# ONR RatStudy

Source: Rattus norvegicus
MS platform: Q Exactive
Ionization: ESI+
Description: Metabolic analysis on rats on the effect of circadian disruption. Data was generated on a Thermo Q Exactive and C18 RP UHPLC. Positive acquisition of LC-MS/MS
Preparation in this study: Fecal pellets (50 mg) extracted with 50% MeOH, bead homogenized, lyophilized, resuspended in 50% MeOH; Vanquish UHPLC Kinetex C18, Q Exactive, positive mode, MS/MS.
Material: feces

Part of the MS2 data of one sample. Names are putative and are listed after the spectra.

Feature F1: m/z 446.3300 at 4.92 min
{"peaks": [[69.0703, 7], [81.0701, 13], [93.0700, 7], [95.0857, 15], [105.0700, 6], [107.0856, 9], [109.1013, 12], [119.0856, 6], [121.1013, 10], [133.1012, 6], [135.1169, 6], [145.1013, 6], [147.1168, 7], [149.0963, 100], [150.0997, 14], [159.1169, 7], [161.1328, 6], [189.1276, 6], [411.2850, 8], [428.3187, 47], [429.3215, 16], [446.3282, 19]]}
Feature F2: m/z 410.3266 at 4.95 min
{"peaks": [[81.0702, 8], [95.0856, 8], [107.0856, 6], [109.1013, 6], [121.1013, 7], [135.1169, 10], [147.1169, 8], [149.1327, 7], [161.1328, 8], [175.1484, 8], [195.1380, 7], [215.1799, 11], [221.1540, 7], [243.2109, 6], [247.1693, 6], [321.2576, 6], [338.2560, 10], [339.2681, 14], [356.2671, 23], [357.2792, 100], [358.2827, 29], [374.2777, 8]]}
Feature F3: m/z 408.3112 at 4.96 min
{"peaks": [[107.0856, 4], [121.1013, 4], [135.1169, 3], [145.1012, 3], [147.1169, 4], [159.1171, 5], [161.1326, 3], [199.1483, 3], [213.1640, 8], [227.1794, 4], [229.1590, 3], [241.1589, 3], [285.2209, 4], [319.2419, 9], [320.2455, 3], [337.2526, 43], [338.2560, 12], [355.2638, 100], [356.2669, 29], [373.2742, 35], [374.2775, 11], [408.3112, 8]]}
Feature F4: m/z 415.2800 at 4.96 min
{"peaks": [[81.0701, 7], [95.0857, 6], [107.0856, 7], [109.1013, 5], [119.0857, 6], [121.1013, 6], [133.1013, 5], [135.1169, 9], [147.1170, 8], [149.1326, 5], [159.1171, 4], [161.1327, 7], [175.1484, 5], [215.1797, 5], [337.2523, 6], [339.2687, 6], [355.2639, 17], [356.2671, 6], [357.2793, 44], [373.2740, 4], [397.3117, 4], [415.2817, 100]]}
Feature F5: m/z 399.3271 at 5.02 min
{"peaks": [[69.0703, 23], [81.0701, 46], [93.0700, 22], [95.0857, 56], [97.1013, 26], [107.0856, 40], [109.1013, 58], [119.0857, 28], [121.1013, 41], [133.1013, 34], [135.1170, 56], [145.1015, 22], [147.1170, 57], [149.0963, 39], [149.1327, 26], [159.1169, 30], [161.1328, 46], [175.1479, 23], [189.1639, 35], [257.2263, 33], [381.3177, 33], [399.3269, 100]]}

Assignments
F1 (446.3300): Best formula C24H47NO4S as [M+H]+; not identified further.
Fragment ions: 69.0703 C5H9+; 81.0701 C6H9+; 93.0700 C7H9+; 95.0857 C7H11+; 105.0700 C8H9+; 107.0856 C8H11+; 109.1013 C8H13+; 119.0856 C9H11+; 121.1013 C9H13+; 133.1012 C10H13+; 135.1169 C10H15+; 145.1013 C11H13+; 147.1168 C11H15+; 149.0963 C10H13O+; 159.1169 C12H15+; 161.1328 C12H17+; 189.1276 C13H17O+; 428.3187 C24H46NO3S+ (H2O lost); 446.3282 precursor
F2 (410.3266): Neutral formula C24H40O4 ([M+NH4]+); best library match Deoxycholic acid, SMILES CC(CCC(=O)O)C1CCC2C3CCC4CC(O)CCC4(C)C3CC(O)C12C. Alternative with the same formula: ChenoDeoxyCholic acid (CC(CCC(=O)O)C1CCC2C3C(O)CC4CC(O)CCC4(C)C3CCC12C).
Fragment ions: 81.0702 C6H9+; 95.0856 C7H11+; 107.0856 C8H11+; 109.1013 C8H13+; 121.1013 C9H13+; 135.1169 C10H15+; 147.1169 C11H15+; 149.1327 C11H17+; 161.1328 C12H17+; 175.1484 C13H19+; 195.1380 C12H19O2+; 215.1799 C16H23+; 221.1540 C14H21O2+; 321.2576 C24H33+ (H11NO4 lost); 339.2681 C24H35O+ (H9NO3 lost); 357.2792 C24H37O2+ (2 H2O + NH3 lost)
F3 (408.3112): Ion formula C24H42NO4+; adduct and structure open. Likely class: Steroids and steroid derivatives.
Fragment ions: 121.1013 C9H13+; 159.1171 C12H15+; 213.1640 C16H21+; 319.2419 C24H31+ (H11NO4 lost); 337.2526 C24H33O+ (H9NO3 lost); 355.2638 C24H35O2+ (2 H2O + NH3 lost); 373.2742 C24H37O3+ (H2O + NH3 lost); 408.3112 precursor
F4 (415.2800): Ion formula C24H40NaO4+; adduct and structure open.
Fragment ions: 81.0701 C6H9+; 95.0857 C7H11+; 107.0856 C8H11+; 109.1013 C8H13+; 119.0857 C9H11+; 121.1013 C9H13+; 133.1013 C10H13+; 135.1169 C10H15+; 147.1170 C11H15+; 149.1326 C11H17+; 159.1171 C12H15+; 161.1327 C12H17+; 175.1484 C13H19+; 215.1797 C16H23+; 339.2687 C24H35O+ (H5NaO3 lost); 355.2639 C24H35O2+ (H5NaO2 lost); 357.2793 C24H37O2+ (H3NaO2 lost); 415.2817 precursor
F5 (399.3271): Ion formula C27H43O2+; adduct and structure open. Likely class: Steroids and steroid derivatives.
Fragment ions: 69.0703 C5H9+; 81.0701 C6H9+; 93.0700 C7H9+; 95.0857 C7H11+; 97.1013 C7H13+; 107.0856 C8H11+; 109.1013 C8H13+; 119.0857 C9H11+; 121.1013 C9H13+; 133.1013 C10H13+; 135.1170 C10H15+; 145.1015 C11H13+; 147.1170 C11H15+; 149.0963 C10H13O+; 149.1327 C11H17+; 159.1169 C12H15+; 161.1328 C12H17+; 175.1479 C13H19+; 189.1639 C14H21+; 257.2263 C19H29+; 381.3177 C27H41O+ (H2O lost); 399.3269 precursor
